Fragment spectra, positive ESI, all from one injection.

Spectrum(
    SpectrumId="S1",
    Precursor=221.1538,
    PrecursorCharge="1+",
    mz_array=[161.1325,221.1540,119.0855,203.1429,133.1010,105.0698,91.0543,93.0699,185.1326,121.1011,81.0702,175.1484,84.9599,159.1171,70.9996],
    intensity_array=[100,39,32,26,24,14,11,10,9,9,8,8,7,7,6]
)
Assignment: Ion C14H21O2+, likely [M+H]+ of C14H20O2; structure open. Confidence 0.82. tR 178 s.
Peaks:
81.0702 C6H9+ (loss of C8H12O2)
91.0543 C7H7+ (loss of C7H14O2)
93.0699 C7H9+ (loss of C7H12O2)
105.0698 C8H9+ (loss of C6H12O2)
119.0855 C9H11+ (loss of C5H10O2)
121.1011 C9H13+ (loss of C5H8O2)
133.1010 C10H13+ (loss of C4H8O2)
159.1171 C12H15+ (loss of C2H6O2)
161.1325 C12H17+ (loss of C2H4O2)
175.1484 C13H19+ (loss of CH2O2)
185.1326 C14H17+ (loss of 2 H2O)
203.1429 C14H19O+ (loss of H2O)
221.1540 C14H21O2+ (precursor)

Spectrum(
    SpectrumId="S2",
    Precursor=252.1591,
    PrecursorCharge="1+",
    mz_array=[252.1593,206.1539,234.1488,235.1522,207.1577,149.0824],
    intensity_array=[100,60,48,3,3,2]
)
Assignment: Ion C14H22NO3+, likely [M+H]+ of C14H21NO3; structure open. Confidence 0.93. tR 183 s.
Chance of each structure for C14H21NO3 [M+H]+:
CC(C)CC(NCCc1ccc(O)cc1)C(=O)O, p=0.10
8-(5-hydroxy-6-methyl-2-pyridinyl)octanoic acid, Cc1nc(CCCCCCCC(=O)O)ccc1O, p=0.06
2-[(2-hydroxy-2-phenylethyl)amino]-4-methylpentanoic acid, CC(C)CC(NCC(O)c1ccccc1)C(=O)O, p=0.05
none of these, p=0.79
Peaks:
206.1539 C13H20NO+ (loss of CH2O2)
234.1488 C14H20NO2+ (loss of H2O)
252.1593 C14H22NO3+ (precursor)

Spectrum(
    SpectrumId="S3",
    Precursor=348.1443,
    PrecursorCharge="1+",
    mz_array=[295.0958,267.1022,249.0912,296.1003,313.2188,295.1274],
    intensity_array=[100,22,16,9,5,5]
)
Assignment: Ion C18H22NO6+, likely [M+NH4]+ of C18H18O6; structure open. Confidence 0.97. tR 204 s.
Peaks:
249.0912 C17H13O2+ (loss of CH9NO4)
267.1022 C17H15O3+ (loss of CH7NO3)
295.0958 C18H15O4+ (loss of 2 H2O + NH3)

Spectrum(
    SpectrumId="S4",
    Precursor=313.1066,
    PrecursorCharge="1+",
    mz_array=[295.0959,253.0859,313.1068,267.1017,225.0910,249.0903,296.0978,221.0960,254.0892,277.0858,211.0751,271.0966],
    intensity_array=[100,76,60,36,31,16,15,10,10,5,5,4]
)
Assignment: Ion C18H17O5+, likely [M+H]+ of C18H16O5; structure open. Confidence 0.90. tR 204 s.
Peaks:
211.0751 C14H11O2+ (loss of C4H6O3)
221.0960 C16H13O+ (loss of C2H4O4)
225.0910 C15H13O2+ (loss of C3H4O3)
249.0903 C17H13O2+ (loss of CH2O2 + H2O)
253.0859 C16H13O3+ (loss of C2H4O2)
267.1017 C17H15O3+ (loss of CH2O2)
271.0966 C16H15O4+ (loss of C2H2O)
277.0858 C18H13O3+ (loss of 2 H2O)
295.0959 C18H15O4+ (loss of H2O)
313.1068 C18H17O5+ (precursor)

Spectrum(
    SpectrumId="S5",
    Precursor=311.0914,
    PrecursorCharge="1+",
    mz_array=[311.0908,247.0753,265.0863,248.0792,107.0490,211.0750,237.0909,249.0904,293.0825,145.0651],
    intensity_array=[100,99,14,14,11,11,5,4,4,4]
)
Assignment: Ion C18H15O5+, likely [M+H]+ of C18H14O5; structure open. Confidence 0.97. tR 192 s.
Peaks:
107.0490 C7H7O+
145.0651 C10H9O+ (loss of C8H6O4)
211.0750 C14H11O2+ (loss of C4H4O3)
237.0909 C16H13O2+ (loss of C2H2O3)
247.0753 C17H11O2+ (loss of CH2O2 + H2O)
249.0904 C17H13O2+ (loss of CH2O3)
265.0863 C17H13O3+ (loss of CH2O2)
311.0908 C18H15O5+ (precursor)

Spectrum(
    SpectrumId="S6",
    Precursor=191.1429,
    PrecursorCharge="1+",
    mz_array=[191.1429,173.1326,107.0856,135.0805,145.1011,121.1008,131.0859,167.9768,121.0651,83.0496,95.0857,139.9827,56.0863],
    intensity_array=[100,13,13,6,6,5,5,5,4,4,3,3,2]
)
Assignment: Composition C13H19O+; not identified further. Confidence 1.00. tR 213 s.
Peaks:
83.0496 C5H7O+ (loss of C8H12)
95.0857 C7H11+ (loss of C6H8O)
107.0856 C8H11+ (loss of C5H8O)
121.0651 C8H9O+ (loss of C5H10)
121.1008 C9H13+ (loss of C4H6O)
131.0859 C10H11+ (loss of C3H8O)
135.0805 C9H11O+ (loss of C4H8)
145.1011 C11H13+ (loss of C2H6O)
173.1326 C13H17+ (loss of H2O)
191.1429 C13H19O+ (precursor)

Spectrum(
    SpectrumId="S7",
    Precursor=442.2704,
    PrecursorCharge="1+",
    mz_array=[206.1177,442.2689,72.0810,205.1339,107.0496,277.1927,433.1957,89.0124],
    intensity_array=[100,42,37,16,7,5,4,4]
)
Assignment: Ion C25H36N3O4+, likely [M+H]+ of C25H35N3O4; structure open. Confidence 0.93. tR 168 s.
Chance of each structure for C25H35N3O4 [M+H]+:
NCCCCN(CCCNC(=O)CCc1ccc(O)cc1)C(=O)CCc1ccc(O)cc1 (in silico), p=0.17
O=C(CCc1ccc(O)cc1)NCCCCNCCCNC(=O)CCc1ccc(O)cc1 (in silico), p=0.03
none of these, p=0.80
Peaks:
72.0810 C4H10N+
107.0496 C7H7O+
205.1339 C12H17N2O+
206.1177 C12H16NO2+
442.2689 C25H36N3O4+ (precursor)

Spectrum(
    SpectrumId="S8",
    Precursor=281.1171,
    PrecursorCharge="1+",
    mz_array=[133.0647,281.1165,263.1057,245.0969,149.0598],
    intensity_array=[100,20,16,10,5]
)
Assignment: Composition C18H17O3+; not identified further. Confidence 0.98. tR 217 s.
Chance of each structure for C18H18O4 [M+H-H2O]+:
Enterolactone, O=C1OCC(Cc2cccc(O)c2)C1Cc1cccc(O)c1, p=0.30
none of these, p=0.70
Peaks:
133.0647 C9H9O+ (loss of C9H8O2)
149.0598 C9H9O2+ (loss of C9H8O)
245.0969 C18H13O+ (loss of 2 H2O)
263.1057 C18H15O2+ (loss of H2O)
281.1165 C18H17O3+ (precursor)

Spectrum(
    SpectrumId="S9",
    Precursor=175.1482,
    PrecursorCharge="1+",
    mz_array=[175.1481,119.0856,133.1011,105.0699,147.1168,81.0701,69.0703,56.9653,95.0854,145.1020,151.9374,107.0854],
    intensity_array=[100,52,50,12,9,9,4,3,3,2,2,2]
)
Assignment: Composition C13H19+; not identified further. Confidence 1.00. tR 180 s.
Chance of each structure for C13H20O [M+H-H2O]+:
2,5,5-trimethyl-1,3,6,7-tetrahydronaphthalen-2-ol, CC1(O)CC=C2C(=CCCC2(C)C)C1, p=0.12
CC1=CC2=CC(O)CC(C)(C)C2CC1 (in silico), p=0.03
none of these, p=0.85
Peaks:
69.0703 C5H9+ (loss of C8H10)
81.0701 C6H9+ (loss of C7H10)
95.0854 C7H11+ (loss of C6H8)
105.0699 C8H9+ (loss of C5H10)
107.0854 C8H11+ (loss of C5H8)
119.0856 C9H11+ (loss of C4H8)
133.1011 C10H13+ (loss of C3H6)
145.1020 C11H13+ (loss of C2H6)
147.1168 C11H15+ (loss of C2H4)
175.1481 C13H19+ (precursor)

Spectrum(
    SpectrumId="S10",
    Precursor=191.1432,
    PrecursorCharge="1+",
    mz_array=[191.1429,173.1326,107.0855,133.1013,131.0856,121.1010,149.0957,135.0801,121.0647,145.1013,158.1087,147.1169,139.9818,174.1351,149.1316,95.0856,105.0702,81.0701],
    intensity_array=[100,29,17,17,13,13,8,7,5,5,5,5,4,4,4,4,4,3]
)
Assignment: Composition C13H19O+; not identified further. Confidence 1.00. tR 181 s.
Peaks:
81.0701 C6H9+ (loss of C7H10O)
95.0856 C7H11+ (loss of C6H8O)
105.0702 C8H9+ (loss of C5H10O)
107.0855 C8H11+ (loss of C5H8O)
121.0647 C8H9O+ (loss of C5H10)
121.1010 C9H13+ (loss of C4H6O)
131.0856 C10H11+ (loss of C3H8O)
133.1013 C10H13+ (loss of C3H6O)
135.0801 C9H11O+ (loss of C4H8)
145.1013 C11H13+ (loss of C2H6O)
147.1169 C11H15+ (loss of C2H4O)
149.0957 C10H13O+ (loss of C3H6)
149.1316 C11H17+ (loss of C2H2O)
158.1087 C12H14+•
173.1326 C13H17+ (loss of H2O)
191.1429 C13H19O+ (precursor)

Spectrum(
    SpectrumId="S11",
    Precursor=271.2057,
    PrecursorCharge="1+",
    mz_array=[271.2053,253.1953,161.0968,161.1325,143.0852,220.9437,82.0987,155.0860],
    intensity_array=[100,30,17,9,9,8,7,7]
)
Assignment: Composition C19H27O+; not identified further. Confidence 0.96. tR 209 s.
Chance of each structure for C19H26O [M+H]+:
CC12CCCC1C1CC=C3C=C(CO)C=CC3C1CC2, p=0.08
2-cyclohexyl-6,6-dimethyl-4-phenyl-2,3-dihydropyran, CC1(C)C=C(c2ccccc2)CC(C2CCCCC2)O1, p=0.04
Androsta-3,5-dien-17-one, CC12CCC3C(CC=C4C=CCCC43C)C1CCC2=O, p=0.03
none of these, p=0.85
Peaks:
143.0852 C11H11+ (loss of C8H16O)
155.0860 C12H11+ (loss of C7H16O)
161.0968 C11H13O+ (loss of C8H14)
161.1325 C12H17+ (loss of C7H10O)
253.1953 C19H25+ (loss of H2O)
271.2053 C19H27O+ (precursor)

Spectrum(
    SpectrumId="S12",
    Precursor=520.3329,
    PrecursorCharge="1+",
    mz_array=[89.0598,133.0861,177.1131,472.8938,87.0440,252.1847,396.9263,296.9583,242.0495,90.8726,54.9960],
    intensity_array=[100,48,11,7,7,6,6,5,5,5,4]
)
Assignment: undecaethylene glycol, OCCOCCOCCOCCOCCOCCOCCOCCOCCOCCOCCO; C22H46O12, [M+NH4]+. No standard was run. Confidence 0.93. tR 172 s.
Chance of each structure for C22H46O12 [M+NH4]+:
undecaethylene glycol, OCCOCCOCCOCCOCCOCCOCCOCCOCCOCCOCCO, p=0.93
none of these, p=0.07
Peaks:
87.0440 C4H7O2+
89.0598 C4H9O2+
133.0861 C6H13O3+

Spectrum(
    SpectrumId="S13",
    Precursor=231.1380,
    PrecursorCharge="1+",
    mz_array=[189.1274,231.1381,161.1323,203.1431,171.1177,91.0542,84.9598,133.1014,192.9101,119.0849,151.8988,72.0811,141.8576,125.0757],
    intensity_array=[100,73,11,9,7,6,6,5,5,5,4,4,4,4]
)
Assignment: Composition C15H19O2+; not identified further. Confidence 1.00. tR 179 s.
Peaks:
91.0542 C7H7+ (loss of C8H12O2)
119.0849 C9H11+ (loss of C6H8O2)
133.1014 C10H13+ (loss of C5H6O2)
161.1323 C12H17+ (loss of C3H2O2)
171.1177 C13H15+ (loss of C2H4O2)
189.1274 C13H17O+ (loss of C2H2O)
203.1431 C14H19O+ (loss of CO)
231.1381 C15H19O2+ (precursor)

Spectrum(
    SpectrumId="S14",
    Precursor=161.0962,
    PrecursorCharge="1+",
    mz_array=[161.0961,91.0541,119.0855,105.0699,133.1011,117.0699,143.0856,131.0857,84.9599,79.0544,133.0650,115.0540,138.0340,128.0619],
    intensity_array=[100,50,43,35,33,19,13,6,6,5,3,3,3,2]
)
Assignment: Composition C11H13O+; not identified further. Confidence 1.00. tR 164 s.
Peaks:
79.0544 C6H7+ (loss of C5H6O)
91.0541 C7H7+ (loss of C4H6O)
105.0699 C8H9+ (loss of C3H4O)
115.0540 C9H7+ (loss of C2H6O)
117.0699 C9H9+ (loss of C2H4O)
119.0855 C9H11+ (loss of C2H2O)
131.0857 C10H11+ (loss of CH2O)
133.0650 C9H9O+ (loss of C2H4)
133.1011 C10H13+ (loss of CO)
143.0856 C11H11+ (loss of H2O)
161.0961 C11H13O+ (precursor)

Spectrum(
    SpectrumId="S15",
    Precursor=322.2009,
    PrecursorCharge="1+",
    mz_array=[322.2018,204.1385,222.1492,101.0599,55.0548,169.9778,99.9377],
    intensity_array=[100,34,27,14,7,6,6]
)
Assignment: Composition C18H28NO4+; not identified further. Confidence 1.00. tR 169 s.
Peaks:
55.0548 C4H7+
101.0599 C5H9O2+
204.1385 C13H18NO+ (loss of C5H10O3)
222.1492 C13H20NO2+ (loss of C5H8O2)
322.2018 C18H28NO4+ (precursor)

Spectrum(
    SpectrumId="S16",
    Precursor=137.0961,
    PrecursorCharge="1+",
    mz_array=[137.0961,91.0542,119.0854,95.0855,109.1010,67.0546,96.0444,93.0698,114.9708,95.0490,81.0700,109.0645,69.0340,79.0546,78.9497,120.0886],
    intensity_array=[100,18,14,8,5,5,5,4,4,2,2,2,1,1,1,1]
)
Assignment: Composition C9H13O+; not identified further. Confidence 1.00. tR 165 s.
Peaks:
67.0546 C5H7+ (loss of C4H6O)
69.0340 C4H5O+ (loss of C5H8)
79.0546 C6H7+ (loss of C3H6O)
81.0700 C6H9+ (loss of C3H4O)
91.0542 C7H7+ (loss of C2H6O)
93.0698 C7H9+ (loss of C2H4O)
95.0490 C6H7O+ (loss of C3H6)
95.0855 C7H11+ (loss of C2H2O)
109.0645 C7H9O+ (loss of C2H4)
109.1010 C8H13+ (loss of CO)
119.0854 C9H11+ (loss of H2O)
137.0961 C9H13O+ (precursor)

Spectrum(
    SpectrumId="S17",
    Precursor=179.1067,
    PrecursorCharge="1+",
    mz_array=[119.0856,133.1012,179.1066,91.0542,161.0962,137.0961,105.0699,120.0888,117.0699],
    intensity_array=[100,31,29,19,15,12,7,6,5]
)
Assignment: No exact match. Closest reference: 3-hydroxy-4,6-nonadienoic acid, CCC=CC=CC(O)CC(=O)O ([M+H-H2O]+ 153.0910), shifted by +26.0157 (+C2H2). That gives C11H15O2+. Probably C2H2 more (two carbons and a double bond); the site is not known. Treat the relationship as a lead only. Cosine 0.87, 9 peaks. tR 164 s.
Peaks:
91.0542 C7H7+ (loss of C4H8O2)
105.0699 C8H9+ (loss of C3H6O2)
117.0699 C9H9+ (loss of C2H6O2)
119.0856 C9H11+ (loss of C2H4O2)
133.1012 C10H13+ (loss of CH2O2)
137.0961 C9H13O+ (loss of C2H2O)
161.0962 C11H13O+ (loss of H2O)
179.1066 C11H15O2+ (precursor)

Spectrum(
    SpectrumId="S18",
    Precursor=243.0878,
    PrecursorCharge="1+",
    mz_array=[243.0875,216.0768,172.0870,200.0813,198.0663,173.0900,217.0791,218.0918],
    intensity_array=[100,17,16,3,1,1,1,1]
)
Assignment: lumichrome, C12H10N4O2, [M+H]+, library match (level 2). SMILES Cc1cc2nc3[nH]c(=O)[nH]c(=O)c3nc2cc1C. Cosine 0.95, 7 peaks. tR 194 s.
Peaks:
172.0870 C10H10N3+ (loss of C2HNO2)
198.0663 C11H8N3O+ (loss of CH3NO)
200.0813 C11H10N3O+ (loss of HNCO)
216.0768 C11H10N3O2+ (loss of HCN)
243.0875 C12H11N4O2+ (precursor)

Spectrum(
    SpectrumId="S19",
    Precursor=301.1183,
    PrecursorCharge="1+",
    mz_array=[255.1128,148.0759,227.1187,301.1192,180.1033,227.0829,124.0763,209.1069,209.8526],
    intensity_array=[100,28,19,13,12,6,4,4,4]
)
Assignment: Ion C16H17N2O4+, likely [M+H]+ of C16H16N2O4; structure open. Confidence 0.86. tR 210 s.
Peaks:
124.0763 C7H10NO+ (loss of C9H7NO3)
148.0759 C9H10NO+ (loss of C7H7NO3)
209.1069 C14H13N2+ (loss of C2H4O4)
227.1187 C14H15N2O+ (loss of C2H2O3)
255.1128 C15H15N2O2+ (loss of CH2O2)
301.1192 C16H17N2O4+ (precursor)

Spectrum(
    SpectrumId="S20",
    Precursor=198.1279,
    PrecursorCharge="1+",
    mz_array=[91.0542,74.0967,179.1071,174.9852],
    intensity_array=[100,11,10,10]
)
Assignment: Composition C14H16N+; not identified further. Confidence 1.00. tR 177 s.
Peaks:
91.0542 C7H7+ (loss of C7H9N)

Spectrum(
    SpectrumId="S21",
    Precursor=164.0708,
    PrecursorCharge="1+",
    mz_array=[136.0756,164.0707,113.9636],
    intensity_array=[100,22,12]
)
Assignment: Composition C9H10NO2+; not identified further. Confidence 0.98. tR 200 s.
Chance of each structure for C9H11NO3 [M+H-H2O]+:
Tyrosine, NC(Cc1ccc(O)cc1)C(=O)O, p=0.15
2-(2-imino-6-oxocyclohexylidene)propanoic acid, CC(C(=O)O)=C1C(=N)CCCC1=O, p=0.05
CC(=O)c1c(CO)cnc(C)c1O, p=0.04
3-Hydroxyphenylalanine, NC(Cc1cccc(O)c1)C(=O)O, p=0.03
none of these, p=0.73
Peaks:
136.0756 C8H10NO+ (loss of CO)
164.0707 C9H10NO2+ (precursor)

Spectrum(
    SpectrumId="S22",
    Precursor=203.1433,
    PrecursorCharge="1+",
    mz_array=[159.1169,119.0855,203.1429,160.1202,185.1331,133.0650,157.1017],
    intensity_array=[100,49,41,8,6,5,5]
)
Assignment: Composition C14H19O+; not identified further. May be an in-source fragment. Confidence 0.99. tR 177 s.
Peaks:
119.0855 C9H11+ (loss of C5H8O)
133.0650 C9H9O+ (loss of C5H10)
157.1017 C12H13+ (loss of C2H6O)
159.1169 C12H15+ (loss of C2H4O)
185.1331 C14H17+ (loss of H2O)
203.1429 C14H19O+ (precursor)

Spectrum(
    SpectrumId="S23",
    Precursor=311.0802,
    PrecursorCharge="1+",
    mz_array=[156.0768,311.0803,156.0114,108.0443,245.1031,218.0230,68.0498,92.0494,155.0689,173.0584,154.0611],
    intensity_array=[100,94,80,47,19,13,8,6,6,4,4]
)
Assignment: Putatively Sulfadimethoxine (C12H14N4O4S, [M+H]+): COc1cc(NS(=O)(=O)c2ccc(N)cc2)nc(OC)n1 Alternative with the same formula: Sulfadoxine (COc1ncnc(NS(=O)(=O)c2ccc(N)cc2)c1OC). tR 217 s.
Peaks:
92.0494 C6H6N+
108.0443 C6H6NO+
154.0611 C6H8N3O2+ (loss of C6H7NO2S)
156.0114 C6H6NO2S+ (loss of C6H9N3O2)
156.0768 C6H10N3O2+ (loss of C6H5NO2S)
218.0230 C6H8N3O4S+ (loss of C6H7N)
245.1031 C12H13N4O2+ (loss of H2O2S)
311.0803 C12H15N4O4S+ (precursor)

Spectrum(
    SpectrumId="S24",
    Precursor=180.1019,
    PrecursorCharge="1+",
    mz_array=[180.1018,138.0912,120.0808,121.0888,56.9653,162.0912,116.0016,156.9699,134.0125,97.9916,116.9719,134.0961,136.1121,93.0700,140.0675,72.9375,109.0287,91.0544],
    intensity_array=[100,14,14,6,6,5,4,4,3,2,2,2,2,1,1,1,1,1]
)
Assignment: Composition C10H14NO2+; not identified further. Confidence 0.99. tR 202 s.
Peaks:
91.0544 C7H7+ (loss of C3H7NO2)
93.0700 C7H9+ (loss of C3H5NO2)
109.0287 C6H5O2+ (loss of C4H9N)
120.0808 C8H10N+ (loss of C2H4O2)
121.0888 C8H11N+•
134.0961 C9H12N+ (loss of CH2O2)
136.1121 C9H14N+ (loss of CO2)
138.0912 C8H12NO+ (loss of C2H2O)
162.0912 C10H12NO+ (loss of H2O)
180.1018 C10H14NO2+ (precursor)

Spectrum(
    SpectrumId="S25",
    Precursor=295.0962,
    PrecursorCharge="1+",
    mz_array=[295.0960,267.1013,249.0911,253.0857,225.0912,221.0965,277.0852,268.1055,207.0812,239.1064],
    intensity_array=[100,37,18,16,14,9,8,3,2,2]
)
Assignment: Composition C18H15O4+; not identified further. Confidence 1.00. tR 203 s.
Peaks:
207.0812 C15H11O+ (loss of C3H4O3)
221.0965 C16H13O+ (loss of C2H2O3)
225.0912 C15H13O2+ (loss of C3H2O2)
239.1064 C16H15O2+ (loss of C2O2)
249.0911 C17H13O2+ (loss of CH2O2)
253.0857 C16H13O3+ (loss of C2H2O)
267.1013 C17H15O3+ (loss of CO)
277.0852 C18H13O3+ (loss of H2O)
295.0960 C18H15O4+ (precursor)

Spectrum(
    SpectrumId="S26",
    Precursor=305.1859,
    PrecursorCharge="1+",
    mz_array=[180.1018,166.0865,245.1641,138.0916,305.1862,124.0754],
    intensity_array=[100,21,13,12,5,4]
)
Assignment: Composition C17H25N2O3+; not identified further. Confidence 0.98. tR 202 s.
Peaks:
124.0754 C7H10NO+ (loss of C10H15NO2)
138.0916 C8H12NO+ (loss of C9H13NO2)
166.0865 C9H12NO2+ (loss of C8H13NO)
180.1018 C10H14NO2+ (loss of C7H11NO)
245.1641 C15H21N2O+ (loss of C2H4O2)
305.1862 C17H25N2O3+ (precursor)

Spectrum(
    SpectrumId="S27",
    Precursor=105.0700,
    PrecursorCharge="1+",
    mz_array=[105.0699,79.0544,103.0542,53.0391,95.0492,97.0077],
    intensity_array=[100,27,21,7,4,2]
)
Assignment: Composition C8H9+; not identified further. Confidence 1.00. tR 180 s.
Peaks:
53.0391 C4H5+ (loss of C4H4)
79.0544 C6H7+ (loss of C2H2)
105.0699 C8H9+ (precursor)

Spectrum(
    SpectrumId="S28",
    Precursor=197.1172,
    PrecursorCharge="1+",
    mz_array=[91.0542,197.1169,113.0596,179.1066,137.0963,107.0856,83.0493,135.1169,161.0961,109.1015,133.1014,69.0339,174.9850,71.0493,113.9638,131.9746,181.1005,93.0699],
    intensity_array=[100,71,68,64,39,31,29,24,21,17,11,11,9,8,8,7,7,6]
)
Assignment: Composition C11H17O3+; not identified further. Confidence 0.99. tR 178 s.
Peaks:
69.0339 C4H5O+ (loss of C7H12O2)
71.0493 C4H7O+ (loss of C7H10O2)
83.0493 C5H7O+ (loss of C6H10O2)
91.0542 C7H7+ (loss of C4H10O3)
93.0699 C7H9+ (loss of C4H8O3)
107.0856 C8H11+ (loss of C3H6O3)
109.1015 C8H13+ (loss of C3H4O3)
113.0596 C6H9O2+ (loss of C5H8O)
133.1014 C10H13+ (loss of CH2O2 + H2O)
135.1169 C10H15+ (loss of CH2O3)
137.0963 C9H13O+ (loss of C2H4O2)
161.0961 C11H13O+ (loss of 2 H2O)
179.1066 C11H15O2+ (loss of H2O)
197.1169 C11H17O3+ (precursor)

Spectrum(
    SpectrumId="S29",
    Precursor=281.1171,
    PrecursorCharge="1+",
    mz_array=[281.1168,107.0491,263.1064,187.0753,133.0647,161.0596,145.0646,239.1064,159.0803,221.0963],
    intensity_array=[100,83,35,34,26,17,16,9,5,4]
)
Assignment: Composition C18H17O3+; not identified further. Confidence 1.00. tR 196 s.
Peaks:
107.0491 C7H7O+ (loss of C11H10O2)
133.0647 C9H9O+ (loss of C9H8O2)
145.0646 C10H9O+ (loss of C8H8O2)
159.0803 C11H11O+ (loss of C7H6O2)
161.0596 C10H9O2+ (loss of C8H8O)
187.0753 C12H11O2+ (loss of C6H6O)
221.0963 C16H13O+ (loss of C2H4O2)
239.1064 C16H15O2+ (loss of C2H2O)
263.1064 C18H15O2+ (loss of H2O)
281.1168 C18H17O3+ (precursor)

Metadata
Sample origin: Rattus
MS platform: Q Exactive
Preparation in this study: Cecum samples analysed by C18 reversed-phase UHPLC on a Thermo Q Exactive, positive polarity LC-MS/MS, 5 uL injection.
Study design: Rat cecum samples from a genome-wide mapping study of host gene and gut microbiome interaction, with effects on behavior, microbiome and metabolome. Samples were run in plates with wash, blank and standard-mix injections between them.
Material: cecum
Method: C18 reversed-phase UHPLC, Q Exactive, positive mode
Title: SEED - Rat Cecum
MassIVE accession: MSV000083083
